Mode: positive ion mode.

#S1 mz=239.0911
{"mz": [79.0543,91.0541,93.0698,105.0698,107.0854,133.0646,151.0752,161.0596,165.0545,165.0909,179.0701,189.0543,193.0857,207.0649], "int": [14.9,20.0,53.9,71.8,20.7,70.3,16.4,72.6,33.8,15.4,33.7,11.7,100.0,21.0], "annotation": ["C6H7+","C7H7+","C7H9+","C8H9+","C8H11+","C9H9O+","C9H11O2+ (loss of C3H4O3)","C10H9O2+ (loss of C2H6O3)","C9H9O3+ (loss of C3H6O2)","C10H13O2+ (loss of C2H2O3)","C10H11O3+ (loss of C2H4O2)","C11H9O3+ (loss of CH6O2)","C11H13O3+ (loss of CH2O2)","C11H11O4+ (loss of CH4O)"]}
Result: Ion C12H15O5+, likely [M+H]+ of C12H14O5; structure open. Estimated probability 0.94. RT 3.0 min.

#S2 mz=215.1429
{"mz": [91.0542,105.0697,121.0647,131.0854,143.0853,145.1011,157.1011,159.0804,169.1007,171.1168,185.1325,187.0753,197.1325,215.1430], "int": [13.8,13.1,26.7,11.4,18.2,15.1,15.2,19.6,11.1,12.3,20.4,18.0,24.0,100.0], "annotation": ["C7H7+","C8H9+","C8H9O+ (loss of C7H10)","C10H11+ (loss of C5H8O)","C11H11+ (loss of C4H8O)","C11H13+ (loss of C4H6O)","C12H13+ (loss of C3H6O)","C11H11O+ (loss of C4H8)","C13H13+ (loss of C2H6O)","C13H15+ (loss of C2H4O)","C14H17+ (loss of CH2O)","","C15H17+ (loss of H2O)","precursor"]}
Result: Composition C15H19O+; not identified further. Estimated probability 1.00. RT 3.0 min.

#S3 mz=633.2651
{"mz": [72.0810,89.1072,145.0283,147.0439,175.0389,177.0545,178.0582,207.0651,208.0681,234.1124,248.1275,265.1543,351.1092], "int": [3.6,4.0,16.8,4.6,18.8,100.0,4.4,64.5,3.5,40.6,7.9,28.8,3.7], "annotation": ["","C4H13N2+","C9H5O2+","C9H7O2+","C10H7O3+","C10H9O3+","","C11H11O4+","","C13H16NO3+","C14H18NO3+","C14H21N2O3+",""]}
Result: Ion C31H41N2O12+, likely [M+H]+ of C31H40N2O12; structure open. Estimated probability 0.98. RT 3.0 min.

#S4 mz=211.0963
{"mz": [91.0541,93.0698,103.0540,121.0647,133.0648,149.0597,150.0631,161.0596,166.0622,167.0702,168.0736,179.0704,181.0858,211.0941], "int": [5.3,9.0,4.6,16.1,3.0,37.6,4.0,5.2,5.7,100.0,4.7,4.6,30.0,5.5], "annotation": ["C7H7+","C7H9+","C8H7+","C8H9O+ (loss of C3H6O3)","","C9H9O2+ (loss of C2H6O2)","","C10H9O2+ (loss of CH6O2)","","C9H11O3+ (loss of C2H4O)","","C10H11O3+ (loss of CH4O)","C10H13O3+ (loss of CH2O)","precursor"]}
Result: Composition C11H15O4+; not identified further. Estimated probability 1.00. RT 3.0 min.

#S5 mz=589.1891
{"mz": [145.0282,151.0388,163.0391,177.0545,181.0487,205.0469,205.1364,241.9194,250.0802,251.0890,361.0907,406.3656,576.9687,589.1890], "int": [6.5,6.6,3.0,32.1,1.8,22.2,1.6,1.8,15.3,15.8,12.6,1.7,1.9,100.0], "annotation": ["C9H5O2+","C8H7O3+","C9H7O3+","C10H9O3+","C9H9O4+","C9H10NaO4+","","","C11H15NaO5+•","C11H16NaO5+","C18H17O8+","","","precursor"]}
Result: Ion C27H34NaO13+, likely [M+Na]+ of C27H34O13; structure open. Estimated probability 0.95. RT 3.1 min.
Possible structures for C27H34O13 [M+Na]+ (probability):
  COc1cc(C=CC(=O)OCC2OC(Oc3c(OC)cc(CC(O)CO)cc3OC)C(O)C(O)C2O)ccc1O (in silico) 0.14
  something else 0.86

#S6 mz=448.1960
{"mz": [91.0541,119.0492,137.0598,147.0440,151.0751,162.0673,164.0477,177.0543,179.0701,180.0768,207.0652,208.0686,287.0547,287.0852], "int": [8.5,17.1,9.0,12.5,11.4,6.9,2.3,2.9,19.0,6.2,100.0,5.1,19.6,2.3], "annotation": ["C7H7+","C8H7O+","C8H9O2+","C9H7O2+","C9H11O2+","","","","C10H11O3+","","C11H11O4+","","C15H11O6+",""]}
Result: Composition C23H30NO8+; not identified further. Estimated probability 0.95. RT 3.1 min.

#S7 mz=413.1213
{"mz": [115.0865,121.0282,145.0274,177.0544,193.8942,200.2142,205.0493,232.1231,267.1008,293.0811,323.0530,413.1205], "int": [4.3,2.9,3.1,12.0,2.5,2.9,3.4,2.9,21.8,20.6,3.0,100.0], "annotation": ["","C7H5O2+","C9H5O2+","C10H9O3+","","","C11H9O4+","","C17H15O3+","C18H13O4+","C16H12NaO6+ (loss of C4H10O2)","precursor"]}
Result: Composition C20H22NaO8+; not identified further. This ion alone may not settle the call. Estimated probability 0.95. RT 3.1 min.

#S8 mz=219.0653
{"mz": [105.0698,117.0697,131.0854,145.1009,159.1168,160.0518,173.0596,173.1323,175.0752,191.1427,201.0542,201.1269,201.1635,219.0647], "int": [19.8,24.2,26.4,22.4,30.4,46.5,26.0,39.5,100.0,27.7,51.2,25.5,21.8,27.0], "annotation": ["C8H9+","C9H9+","C10H11+ (loss of C2O4)","","","C10H8O2+•","C11H9O2+ (loss of CH2O2)","","C11H11O2+ (loss of CO2)","","C12H9O3+ (loss of H2O)","","","precursor"]}
Result: Ion C12H11O4+, likely [M+H]+ of C12H10O4; structure open. Estimated probability 0.93. RT 3.1 min.

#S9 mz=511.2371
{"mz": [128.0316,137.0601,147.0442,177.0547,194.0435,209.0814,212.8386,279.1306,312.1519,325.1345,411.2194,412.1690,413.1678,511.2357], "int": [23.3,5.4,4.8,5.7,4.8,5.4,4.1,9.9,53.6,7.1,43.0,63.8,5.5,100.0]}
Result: No confident match or formula. RT 3.1 min.

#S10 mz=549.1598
{"mz": [69.0338,307.0595,325.0698,337.0703,349.0702,379.0809,387.0858,405.0966,423.1073,451.1017,459.1071,477.1179,495.1283,513.1383], "int": [66.2,48.4,39.6,100.0,47.6,94.0,47.0,81.1,62.1,41.5,41.6,42.3,98.2,47.9], "annotation": ["C4H5O+","C18H11O5+","C18H13O6+","C19H13O6+","","","C23H15O6+","C23H17O7+","C23H19O8+","C24H19O9+ (loss of C2H10O4)","C26H19O8+ (loss of H10O5)","C26H21O9+ (loss of H8O4)","C26H23O10+ (loss of 3 H2O)","C26H25O11+ (loss of 2 H2O)"]}
Result: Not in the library, but it fragments like Isoviolanthin (CC1OC(c2c(O)c(C3OC(CO)C(O)C(O)C3O)c3oc(-c4ccc(O)cc4)cc(=O)c3c2O)C(O)C(O)C1O) offset by -30.0106 = -CH2O. Likely C26H28O13, observed as [M+H]+. The link is tentative. RT 3.1 min.

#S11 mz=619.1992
{"mz": [83.0104,95.0103,113.0208,177.0546,178.0572,185.0420,201.0368,205.0469,231.0626,232.0704,249.0732,393.1147,409.1099,619.1991], "int": [15.5,19.1,27.5,30.8,10.0,61.9,100.0,11.6,29.4,47.2,26.8,11.7,26.6,50.0], "annotation": ["C2H4NaO2+","C3H4NaO2+","C3H6NaO3+","C10H9O3+","","C6H10NaO5+","C6H10NaO6+","C9H10NaO4+","C11H12NaO4+","C11H13NaO4+•","C11H14NaO5+","C17H22NaO9+","C17H22NaO10+","precursor"]}
Result: Ion C28H36NaO14+, likely [M+Na]+ of C28H36O14; structure open. Estimated probability 0.96. RT 3.1 min.

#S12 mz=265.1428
{"mz": [81.0336,81.0700,95.0855,121.0283,123.0804,143.0854,159.1169,173.1328,177.0546,201.1272,219.1375,229.1223,247.1331,265.1415], "int": [31.1,24.9,25.6,43.6,26.7,26.0,36.8,20.3,100.0,32.5,23.5,26.6,21.2,45.6], "annotation": ["C5H5O+","C6H9+","C7H11+","C7H5O2+","C8H11O+","C11H11+","C12H15+","C13H17+ (loss of C2H4O4)","C10H9O3+ (loss of C5H12O)","C14H17O+ (loss of CH2O2 + H2O)","C14H19O2+ (loss of CH2O2)","C15H17O2+ (loss of 2 H2O)","C15H19O3+ (loss of H2O)","precursor"]}
Result: Composition C15H21O4+; not identified further. Estimated probability 1.00. RT 3.2 min.

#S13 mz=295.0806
{"mz": [81.0335,151.0389,153.0182,192.0419,205.0494,206.0529,231.0650,249.0755,250.0789,295.0807], "int": [2.1,2.6,19.5,1.2,31.0,1.6,2.4,54.4,3.0,100.0], "annotation": ["","C8H7O3+","C7H5O4+","","C11H9O4+ (loss of C3H6O3)","","C13H11O4+ (loss of CH2O2 + H2O)","C13H13O5+ (loss of CH2O2)","","precursor"]}
Result: Ion C14H15O7+, likely [M+H]+ of C14H14O7; structure open. Class: Benzopyrans. Estimated probability 0.99. RT 3.2 min.
Possible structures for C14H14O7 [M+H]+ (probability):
  O=C(O)C(O)CCCc1cc(=O)c2c(O)cc(O)cc2o1 (in silico) 0.15
  something else 0.85

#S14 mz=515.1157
{"mz": [85.0284,137.0591,145.0282,147.0438,159.0419,177.0544,178.0581,185.0418,290.0764,323.0917,353.0628,354.0661,515.1150], "int": [1.6,1.5,10.8,1.4,1.6,33.7,2.8,27.1,3.1,1.4,59.3,4.4,100.0], "annotation": ["","","C9H5O2+","","","C10H9O3+","","C6H10NaO5+","","","C17H14NaO7+","","precursor"]}
Result: Ion C23H24NaO12+, likely [M+Na]+ of C23H24O12; structure open. Estimated probability 0.95. RT 3.2 min.

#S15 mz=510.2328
{"mz": [85.0285,129.0700,137.0597,147.0435,157.0646,167.0705,174.0683,175.0753,177.0539,177.0903,189.0910,190.0947,207.1013,481.1965], "int": [6.0,4.6,31.5,3.2,17.7,3.5,4.5,4.2,10.2,3.4,100.0,5.1,43.3,3.4], "annotation": ["C4H5O2+","C10H9+","C8H9O2+","","C11H9O+","","","C11H11O2+","C10H9O3+","","C12H13O2+","","C12H15O3+",""]}
Result: Ion C25H36NO10+, likely [M+NH4]+ of C25H32O10; structure open. Estimated probability 0.97. RT 3.2 min.
Possible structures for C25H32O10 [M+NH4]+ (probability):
  COc1cc(C2c3cc(O)ccc3CC(CO)C2COC2OC(CO)C(O)C(O)C2O)ccc1O 0.06
  Schizandriside, COc1cc(C2c3cc(O)c(OC)cc3CC(CO)C2COC2OCC(O)C(O)C2O)ccc1O 0.04
  something else 0.90

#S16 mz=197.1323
{"mz": [91.0542,105.0698,129.0699,141.0698,143.0857,151.0390,154.0776,155.0855,156.0927,167.0854,168.0934,169.1011,182.1090,197.1323], "int": [16.5,12.3,3.1,11.3,2.9,5.4,2.9,38.7,4.5,9.0,5.2,24.3,23.0,100.0], "annotation": ["C7H7+","C8H9+ (loss of C7H8)","C10H9+ (loss of C5H8)","C11H9+ (loss of C4H8)","C11H11+ (loss of C4H6)","","","C12H11+ (loss of C3H6)","C12H12+•","C13H11+ (loss of C2H6)","C13H12+•","C13H13+ (loss of C2H4)","C14H14+•","precursor"]}
Result: Composition C15H17+; not identified further. Estimated probability 1.00. RT 3.2 min.

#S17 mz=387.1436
{"mz": [137.0596,151.0390,167.0704,177.0541,181.0495,191.0701,203.0704,215.0702,281.0801,309.0758,313.1054,341.1013,369.0959,387.1465], "int": [100.0,28.4,58.1,38.1,81.2,45.9,64.0,28.0,23.6,76.9,21.4,29.6,28.1,34.1], "annotation": ["C8H9O2+","C8H7O3+","C9H11O3+","C10H9O3+","C9H9O4+","C11H11O3+","C12H11O3+","C13H11O3+","C17H13O4+","C18H13O5+ (loss of C3H10O2)","","C19H17O6+ (loss of C2H6O)","","precursor"]}
Result: Composition C21H23O7+; not identified further. Estimated probability 0.99. RT 3.3 min.

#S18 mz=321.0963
{"mz": [53.0389,69.0338,81.0336,99.0436,109.0284,117.0331,127.0384,145.0283,147.0436,177.0545,178.0578,285.1005,321.0952], "int": [3.2,8.5,49.2,4.2,24.4,4.0,3.2,34.1,3.1,100.0,4.8,2.5,51.8], "annotation": ["","C4H5O+","C5H5O+","C5H7O2+","C6H5O2+","","","C9H5O2+","","C10H9O3+","","","precursor"]}
Result: Composition C16H17O7+; not identified further. Class: Cinnamic acids and derivatives. Estimated probability 0.94. RT 3.3 min.

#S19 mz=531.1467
{"mz": [109.0282,147.0439,163.0387,177.0158,177.0546,181.0501,192.0391,193.0463,323.0921,351.0861,361.0898,500.1274,501.1361,531.1464], "int": [5.6,1.4,3.7,7.7,5.3,1.2,54.7,12.6,2.3,1.3,11.0,3.0,2.8,100.0], "annotation": ["C6H5O2+","","C9H7O3+","C7H6NaO4+","C10H9O3+","","C8H9NaO4+•","C8H10NaO4+","C19H15O5+","","C16H18NaO8+","","C23H26NaO11+ (loss of CH2O)","precursor"]}
Result: Ion C24H28NaO12+, likely [M+Na]+ of C24H28O12; structure open. Estimated probability 0.97. RT 3.3 min.
Possible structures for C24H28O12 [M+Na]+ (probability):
  COc1cc(C=CC(=O)OCC2OC(Oc3c(OC)cc(O)cc3OC)C(O)C(O)C2O)ccc1O (in silico) 0.16
  something else 0.84

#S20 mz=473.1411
{"mz": [163.0385,177.0539,201.0551,217.0468,218.0549,219.0623,231.0624,245.0442,248.0653,249.0719,301.0692,401.1198,443.1302,473.1414], "int": [8.8,21.2,11.3,23.0,15.8,11.2,17.6,27.9,94.6,17.9,16.8,9.0,20.1,100.0], "annotation": ["C9H7O3+","C10H9O3+","C12H9O3+","C10H10NaO4+","C10H11NaO4+•","C10H12NaO4+","C11H12NaO4+","C13H9O5+","C11H13NaO5+•","","","C19H22NaO8+ (loss of C3H4O2)","C21H24NaO9+ (loss of CH2O)","precursor"]}
Result: Composition C22H26NaO10+; not identified further. Estimated probability 0.99. RT 3.3 min.

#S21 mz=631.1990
{"mz": [107.0104,163.0384,177.0545,202.0233,232.0706,233.0751,274.0441,275.0877,319.0792,329.0628,347.0734,363.0685,421.1103,631.1995], "int": [23.6,10.1,10.8,14.4,63.0,4.4,8.8,8.3,16.0,7.6,45.9,9.3,19.3,100.0], "annotation": ["C4H4NaO2+","C9H7O3+","C10H9O3+","C9H7NaO4+•","C11H13NaO4+•","","C12H11NaO6+•","","C14H16NaO7+","C15H14NaO7+","C15H16NaO8+","C15H16NaO9+","C18H22NaO10+","precursor"]}
Result: Ion C29H36NaO14+, likely [M+Na]+ of C29H36O14; structure open. Estimated probability 0.97. RT 3.3 min.
Possible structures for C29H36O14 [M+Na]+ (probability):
  COc1cc(C=CCO)cc(OC)c1OC(CO)COC1OC(COC(=O)C=Cc2ccc(O)c(O)c2)C(O)C(O)C1O (in silico) 0.14
  something else 0.86

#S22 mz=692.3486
{"mz": [69.0338,85.0285,91.0389,97.0284,109.0285,127.0389,141.0181,145.0495,159.0287,163.0600,255.2104,273.2208,301.2153,319.2264], "int": [7.0,100.0,7.0,35.2,6.8,48.8,98.9,90.5,19.2,25.6,25.4,26.2,8.0,12.9], "annotation": ["C4H5O+","C4H5O2+","C3H7O3+","C5H5O2+","C6H5O2+","C6H7O3+","C6H5O4+","C6H9O4+","C6H7O5+","C6H11O5+","C19H27+","C19H29O+","C20H29O2+","C20H31O3+"]}
Result: Ion C32H54NO15+, likely [M+NH4]+ of C32H50O15; structure open. Estimated probability 0.93. RT 3.4 min.

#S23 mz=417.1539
{"mz": [145.0648,167.0702,168.0731,173.0597,181.0494,191.0700,205.0855,217.0851,233.0808,235.0967,301.1052,325.0720,387.1429,417.1546], "int": [4.8,100.0,4.4,20.7,24.2,3.4,5.5,4.3,10.6,3.5,4.2,4.5,8.7,17.6], "annotation": ["C10H9O+","C9H11O3+","","C11H9O2+","C9H9O4+","","C12H13O3+","C13H13O3+","C13H13O4+","","","","C21H23O7+ (loss of CH2O)","precursor"]}
Result: Composition C22H25O8+; not identified further. Estimated probability 0.99. RT 3.4 min.
Possible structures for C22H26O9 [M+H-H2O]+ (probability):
  Ciwujiatone, COc1cc(C(=O)C2COC(c3cc(OC)c(O)c(OC)c3)C2CO)cc(OC)c1O 0.34
  something else 0.66

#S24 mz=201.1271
{"mz": [107.0855,117.0698,131.0853,145.0647,145.1011,155.0854,157.1011,159.0804,159.1167,173.0595,173.0960,173.1325,183.1167,201.1272], "int": [4.8,11.9,10.7,10.2,17.8,5.2,4.9,21.9,14.9,6.3,7.1,9.1,10.8,100.0], "annotation": ["C8H11+ (loss of C6H6O)","C9H9+ (loss of C5H8O)","C10H11+ (loss of C4H6O)","C10H9O+ (loss of C4H8)","C11H13+ (loss of C3H4O)","C12H11+ (loss of C2H6O)","C12H13+ (loss of C2H4O)","C11H11O+ (loss of C3H6)","C12H15+ (loss of C2H2O)","","C12H13O+ (loss of C2H4)","C13H17+ (loss of CO)","C14H15+ (loss of H2O)","precursor"]}
Result: Composition C14H17O+; not identified further. Estimated probability 0.99. RT 3.4 min.

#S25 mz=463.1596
{"mz": [125.0593,137.0595,147.0443,151.0391,163.0386,177.0547,178.0621,193.0495,195.0652,196.0729,201.0541,286.0463,301.0699,302.0727], "int": [9.0,13.7,15.6,48.8,15.0,22.1,37.4,9.6,7.6,20.5,9.9,4.7,100.0,10.2], "annotation": ["C7H9O2+","C8H9O2+","C9H7O2+","C8H7O3+","C9H7O3+","C10H9O3+","C10H10O3+•","C10H9O4+","C10H11O4+","C10H12O4+•","C12H9O3+","","C16H13O6+",""]}
Result: Best ion formula, uncertain: C23H27O10+. Estimated probability 0.69. RT 3.4 min.

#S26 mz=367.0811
{"mz": [145.0281,177.0544,221.0428,251.0703,279.0646,291.0641,292.0367,306.0515,307.0593,324.0630,335.0546,336.0592,349.0701,367.0809], "int": [2.8,10.0,3.1,2.9,5.9,2.5,3.2,2.7,11.7,3.1,40.1,5.0,9.5,100.0], "annotation": ["C9H5O2+","C10H9O3+","","C16H11O3+","C17H11O4+ (loss of C3H4O3)","C18H11O4+ (loss of C2H4O3)","","","C18H11O5+ (loss of C2H4O2)","","C19H11O6+ (loss of CH4O)","","C20H13O6+ (loss of H2O)","precursor"]}
Result: Composition C20H15O7+; not identified further. Estimated probability 1.00. RT 3.4 min.

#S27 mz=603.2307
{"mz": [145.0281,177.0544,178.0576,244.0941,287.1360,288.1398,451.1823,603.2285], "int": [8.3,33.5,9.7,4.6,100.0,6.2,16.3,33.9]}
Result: No confident match or formula. RT 3.4 min.

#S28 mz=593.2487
{"mz": [145.0281,177.0545,265.1543,269.0799,286.0824,297.0754,301.1065,302.1099,329.1017,417.2008], "int": [4.1,22.8,4.0,7.0,2.0,2.2,100.0,8.4,19.2,3.2], "annotation": ["C9H5O2+","C10H9O3+","","C16H13O4+","","","C17H17O5+","","C18H17O6+",""]}
Result: Ion C32H37N2O9+, likely [M+H]+ of C32H36N2O9; structure open. Estimated probability 0.97. RT 3.4 min.
Possible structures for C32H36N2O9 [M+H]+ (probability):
  COc1cc(C=CC(=O)NCCCCNC(=O)C(=Cc2ccc(O)c(OC)c2)c2cc(OC)c(O)c(OC)c2)ccc1O (in silico) 0.20
  something else 0.80

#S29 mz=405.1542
{"mz": [91.0542,105.0334,119.0491,137.0597,151.0753,165.0547,179.0703,180.0780,181.0494,187.0754,207.0652,208.0730,225.0756,226.0834], "int": [19.9,19.6,65.8,27.6,50.5,27.6,24.5,18.2,100.0,20.5,19.3,56.1,21.6,24.2], "annotation": ["C7H7+","C7H5O+","C8H7O+","C8H9O2+","C9H11O2+","C9H9O3+","C10H11O3+","C10H12O3+•","C9H9O4+","C12H11O2+","C11H11O4+","C11H12O4+•","C11H13O5+","C11H14O5+•"]}
Result: Ion C21H25O8+, likely [M+H]+ of C21H24O8; structure open. Estimated probability 0.90. RT 3.4 min.
Possible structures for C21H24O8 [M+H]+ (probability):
  COc1cc(C=CCO)ccc1OC(CO)C(=O)c1cc(OC)c(O)c(OC)c1 (in silico) 0.14
  something else 0.86

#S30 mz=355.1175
{"mz": [88.0395,109.0647,137.0596,151.0388,177.0544,187.0753,201.0542,231.0646,277.0852,279.1012,305.0797,323.0908,337.1072,355.1170], "int": [12.3,7.9,100.0,7.3,14.5,20.1,26.8,25.3,15.7,10.4,13.7,7.0,17.6,14.4], "annotation": ["","C7H9O+","C8H9O2+","C8H7O3+","C10H9O3+","C12H11O2+","C12H9O3+","C13H11O4+","C18H13O3+ (loss of C2H6O3)","C18H15O3+ (loss of C2H4O3)","C19H13O4+ (loss of CH6O2)","C19H15O5+ (loss of CH4O)","C20H17O5+ (loss of H2O)","precursor"]}
Result: Composition C20H19O6+; not identified further. Estimated probability 1.00. RT 3.5 min.

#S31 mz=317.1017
{"mz": [145.0284,167.0339,168.0372,177.0545,185.0444,317.1016], "int": [8.3,100.0,3.7,20.8,2.3,33.0], "annotation": ["C9H5O2+","C8H7O4+","","C10H9O3+","","precursor"]}
Result: Ion C17H17O6+, likely [M+H]+ of C17H16O6; structure open. Estimated probability 1.00. RT 3.5 min.
Possible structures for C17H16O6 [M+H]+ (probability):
  COc1cc(O)c(C(=O)C=Cc2ccc(O)c(OC)c2)c(O)c1 0.10
  Eriodictyol 7,3'-dimethyl ether, COc1cc(O)c2c(c1)OC(c1ccc(O)c(OC)c1)CC2=O 0.08
  something else 0.82

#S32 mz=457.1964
{"mz": [72.0810,89.1073,145.0284,151.0389,177.0545,178.0577,193.0495,217.0462,232.0705,233.0755,248.1273,264.1227,265.1541,281.1491], "int": [6.7,8.1,26.4,2.1,100.0,4.6,4.6,2.1,34.3,3.3,2.5,3.8,14.5,21.6], "annotation": ["C4H10N+","C4H13N2+","C9H5O2+","","C10H9O3+","","C10H9O4+","","","","","","C14H21N2O3+","C14H21N2O4+"]}
Result: Ion C24H29N2O7+, likely [M+H]+ of C24H28N2O7; structure open. Estimated probability 0.98. RT 3.5 min.

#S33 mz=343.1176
{"mz": [137.0597,151.0390,161.0599,179.0704,181.0495,191.0702,219.0650,233.0594,237.0909,265.0854,297.1111,307.0958,325.1061,343.1171], "int": [74.6,77.2,18.5,16.1,34.3,33.1,23.2,24.1,17.4,41.4,20.5,100.0,21.8,29.0], "annotation": ["C8H9O2+","C8H7O3+","C10H9O2+","C10H11O3+","C9H9O4+","C11H11O3+","C12H11O4+","C16H9O2+","C16H13O2+","C17H13O3+ (loss of C2H6O3)","C18H17O4+ (loss of CH2O2)","C19H15O4+ (loss of 2 H2O)","C19H17O5+ (loss of H2O)","precursor"]}
Result: Composition C19H19O6+; not identified further. Estimated probability 0.95. RT 3.5 min.

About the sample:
Source given for the study: C57BL/6N
MS platform: Q Exactive
Preparation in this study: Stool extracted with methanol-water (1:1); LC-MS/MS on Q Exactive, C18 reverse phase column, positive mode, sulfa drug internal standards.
Sample metadata: extract: methanol-water (1:1); method: C18 reverse phase, positive mode, Q Exactive; material: rodent bedding; latitude and longitude as deposited: 42.06 N, 87.67 W; time: post stress
Dataset: ONR Primary - Stool
Accession: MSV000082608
